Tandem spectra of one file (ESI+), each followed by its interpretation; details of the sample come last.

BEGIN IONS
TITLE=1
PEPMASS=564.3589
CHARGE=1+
83.0493 3
87.0441 11 C4H7O2+
89.0597 100 C4H9O2+ (*CCOCCO)
131.0702 4 C6H11O3+
133.0858 59 C6H13O3+ (*CCOCCOCCO)
177.1121 16 C8H17O4+ (*CCOCCOCCOCCO)
221.1384 3 C10H21O5+ (*CCOCCOCCOCCOCCO)
547.3318 12 C24H51O13+ (loss of NH3)
END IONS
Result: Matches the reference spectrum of dodecaethylene glycol. Formula C24H50O13, ion [M+NH4]+, structure OCCOCCOCCOCCOCCOCCOCCOCCOCCOCCOCCOCCO. RT = 171 s

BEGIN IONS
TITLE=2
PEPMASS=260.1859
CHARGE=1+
83.0856 7 C6H11+
85.0648 8 C5H9O+
95.0861 5 C7H11+
97.1010 10 C7H13+
99.0440 12 C5H7O2+
104.1067 7
107.0856 15 C8H11+
125.0961 59
143.1067 100 C8H15O2+
183.1010 15 C10H15O3+ (loss of C3H11NO)
189.1281 8 C13H17O+ (loss of H9NO3)
201.1121 7 C10H17O4+ (loss of C3H9N)
202.1311 5
207.1379 11 C13H19O2+ (loss of 2 H2O + NH3)
243.1233 7
END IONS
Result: The ion is C13H26NO4+. RT = 171 s

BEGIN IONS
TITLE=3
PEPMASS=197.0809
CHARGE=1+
79.0544 7 C6H7+
81.0701 11
91.0542 19 C7H7+
95.0491 9 C6H7O+
95.0854 4
105.0699 5
107.0492 3 C7H7O+ (loss of C3H6O3)
107.0855 4
109.0648 53 C7H9O+ (loss of C3H4O3)
109.1014 4
111.0805 6
119.0491 5 C8H7O+ (loss of C2H6O3)
119.0856 4
123.0440 5 C7H7O2+ (loss of C3H6O2)
123.0804 7
123.1169 3
133.0283 20
133.1011 5
137.0597 100 C8H9O2+ (loss of C2H4O2)
137.0959 8
151.0392 10
151.0754 49 C9H11O2+ (loss of CH2O2)
151.1109 6
161.0962 5
165.0547 41 C9H9O3+ (loss of CH4O)
179.0705 10 C10H11O3+ (loss of H2O)
179.1066 14
197.0804 20 precursor
END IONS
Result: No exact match. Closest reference: Vanylglycol, COc1cc(C(O)CO)ccc1O ([M+H-H2O]+ 167.0703), shifted by +30.0106 (+CH2O). Ion formula C10H13O4+. The formula is firmer than the structure. RT = 171 s

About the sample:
Species named by the depositors: Homo sapiens
Mass spectrometer: Q Exactive
Run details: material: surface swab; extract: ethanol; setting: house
Study: Homechem LCMS data
MassIVE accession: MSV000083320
